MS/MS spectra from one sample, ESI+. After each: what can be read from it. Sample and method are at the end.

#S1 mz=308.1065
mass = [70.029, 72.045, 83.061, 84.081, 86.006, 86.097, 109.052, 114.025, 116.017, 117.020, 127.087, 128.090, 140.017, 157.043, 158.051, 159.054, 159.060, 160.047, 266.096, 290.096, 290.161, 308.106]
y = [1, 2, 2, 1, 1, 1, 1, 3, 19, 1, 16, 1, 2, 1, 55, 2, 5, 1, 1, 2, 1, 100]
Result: Formula C14H17N3O3S ([M+H]+), rings plus double bonds: 8. No structure assigned. Elutes at 1.1 min.
Fragment ions: 72.045: C3H6NO+ | 116.017: C4H6NOS+ loss of C10H12N2O2 | 127.087: C6H11N2O+ loss of C8H7NO2S | 159.060: C6H11N2OS+ loss of C8H7NO2 | 308.106: C14H18N3O3S+ (precursor)

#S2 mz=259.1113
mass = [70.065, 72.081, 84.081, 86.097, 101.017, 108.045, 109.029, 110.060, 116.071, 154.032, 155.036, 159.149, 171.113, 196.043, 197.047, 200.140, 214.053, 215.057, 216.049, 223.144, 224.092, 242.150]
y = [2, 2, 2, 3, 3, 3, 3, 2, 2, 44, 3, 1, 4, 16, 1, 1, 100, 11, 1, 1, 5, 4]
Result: The ion is C11H19N2O3S+. Elutes at 1.1 min.
Fragment ions: 154.032: C7H8NOS+ loss of C4H11NO2 | 171.113: C8H15N2O2+ loss of C3H4OS | 196.043: C9H10NO2S+ loss of C2H9NO | 214.053: C9H12NO3S+ loss of C2H7N

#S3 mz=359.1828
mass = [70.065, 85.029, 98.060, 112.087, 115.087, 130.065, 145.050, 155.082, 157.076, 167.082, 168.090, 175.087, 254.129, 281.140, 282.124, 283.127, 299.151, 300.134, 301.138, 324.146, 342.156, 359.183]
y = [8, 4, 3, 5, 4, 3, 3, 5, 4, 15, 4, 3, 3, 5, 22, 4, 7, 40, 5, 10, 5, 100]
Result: Likely formula C17H22N6O3 ([M+H]+, ion C17H23N6O3+). Elutes at 1.2 min.
Possible structures for C17H22N6O3 [M+H]+ (probability): 0.49 NC(N)=NCCCC1NC(=O)C2CC3(O)c4ccccc4NC3N2C1=O | 0.51 not listed
Fragment ions: 70.065: C4H8N+ | 85.029: C4H5O2+ | 98.060: C5H8NO+ | 112.087: C5H10N3+ | 115.087: C5H11N2O+ | 130.065: C9H8N+ | 155.082: C7H11N2O2+ | 157.076: C10H9N2+ | 167.082: C8H11N2O2+ loss of C9H12N4O | 175.087: C10H11N2O+ loss of C7H12N4O2 | 254.129: C15H16N3O+ loss of C2H7N3O2 | 281.140: C16H17N4O+ loss of CH6N2O2 | 282.124: C16H16N3O2+ loss of CH7N3O | 299.151: C16H19N4O2+ loss of CH4N2O | 300.134: C16H18N3O3+ loss of CH5N3 | 324.146: C17H18N5O2+ loss of H2O + NH3 | 342.156: C17H20N5O3+ loss of NH3 | 359.183: C17H23N6O3+ (precursor)

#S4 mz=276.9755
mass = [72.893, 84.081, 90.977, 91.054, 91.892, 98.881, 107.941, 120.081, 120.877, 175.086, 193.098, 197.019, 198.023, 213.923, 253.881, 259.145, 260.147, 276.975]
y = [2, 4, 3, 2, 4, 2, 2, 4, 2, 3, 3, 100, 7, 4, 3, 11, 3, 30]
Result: No annotation. Elutes at 1.1 min.

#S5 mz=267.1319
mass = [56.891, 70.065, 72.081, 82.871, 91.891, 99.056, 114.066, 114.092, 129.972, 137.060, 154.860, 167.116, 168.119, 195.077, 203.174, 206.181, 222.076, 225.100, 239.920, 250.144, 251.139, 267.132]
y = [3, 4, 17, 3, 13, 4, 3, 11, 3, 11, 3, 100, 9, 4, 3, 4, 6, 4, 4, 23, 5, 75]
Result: Likely formula C11H20N2O4 ([M+Na]+, ion C11H20N2NaO4+). Another ion of the same compound would help confirm this. Elutes at 1.0 min.
Fragment ions: 72.081: C4H10N+ loss of C7H10NNaO4 | 99.056: C4H7N2O+ loss of C7H13NaO3 | 114.092: C6H12NO+ loss of C5H8NNaO3 | 137.060: C8H9O2+ loss of C3H11N2NaO2 | 167.116: C7H16N2NaO+ loss of C4H4O3 | 267.132: C11H20N2NaO4+ (precursor)

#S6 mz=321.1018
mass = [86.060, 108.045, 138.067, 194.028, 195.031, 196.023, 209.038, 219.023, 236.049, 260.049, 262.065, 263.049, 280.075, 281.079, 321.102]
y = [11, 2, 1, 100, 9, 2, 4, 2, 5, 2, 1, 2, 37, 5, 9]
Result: Best ion formula, uncertain: C14H17N4O3S+. Elutes at 1.1 min.
Fragment ions: 86.060: C4H8NO+ | 194.028: C9H8NO2S+ loss of C5H9N3O | 209.038: C9H9N2O2S+ loss of C5H8N2O | 236.049: C10H10N3O2S+ loss of C4H7NO | 280.075: C12H14N3O3S+ loss of C2H3N | 321.102: C14H17N4O3S+ (precursor)

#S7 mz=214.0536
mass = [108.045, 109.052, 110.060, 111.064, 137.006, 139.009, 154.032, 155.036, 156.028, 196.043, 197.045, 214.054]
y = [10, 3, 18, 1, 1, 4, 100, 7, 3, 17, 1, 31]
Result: The ion is C9H12NO3S+. Elutes at 1.1 min.
Fragment ions: 108.045: C6H6NO+ loss of C3H6O2S | 110.060: C6H8NO+ loss of C3H4O2S | 154.032: C7H8NOS+ loss of C2H4O2 | 196.043: C9H10NO2S+ loss of H2O | 214.054: C9H12NO3S+ (precursor)

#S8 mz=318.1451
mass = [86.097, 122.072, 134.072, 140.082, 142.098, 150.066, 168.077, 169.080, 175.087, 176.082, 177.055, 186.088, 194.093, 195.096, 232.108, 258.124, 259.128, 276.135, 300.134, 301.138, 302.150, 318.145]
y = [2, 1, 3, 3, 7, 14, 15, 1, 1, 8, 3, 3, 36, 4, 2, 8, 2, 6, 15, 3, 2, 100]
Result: Likely formula C16H19N3O4 ([M+H]+, ion C16H20N3O4+). Elutes at 1.2 min.
Fragment ions: 86.097: C5H12N+ | 134.072: C7H8N3+ loss of C9H12O4 | 140.082: C6H10N3O+ loss of C10H10O3 | 142.098: C6H12N3O+ loss of C10H8O3 | 150.066: C7H8N3O+ loss of C9H12O3 | 168.077: C7H10N3O2+ loss of C9H10O2 | 176.082: C9H10N3O+ loss of C7H10O3 | 177.055: C10H9O3+ loss of C6H11N3O | 186.088: C7H12N3O3+ loss of C9H8O | 194.093: C9H12N3O2+ loss of C7H8O2 | 232.108: C12H14N3O2+ loss of C4H6O2 | 258.124: C14H16N3O2+ loss of C2H4O2 | 276.135: C14H18N3O3+ loss of C2H2O | 300.134: C16H18N3O3+ loss of H2O | 318.145: C16H20N3O4+ (precursor)

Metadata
Organism: Homo sapiens
Acquired on: Q Exactive
Study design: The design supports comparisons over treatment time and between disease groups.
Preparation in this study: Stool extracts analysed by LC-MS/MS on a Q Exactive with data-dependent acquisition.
Material: feces
Clinical group: Crohn's disease
Time: week 2
Dataset: Untargeted Metabolomics Samples UCSD
Keywords: untargeted metabolomics, LCMS
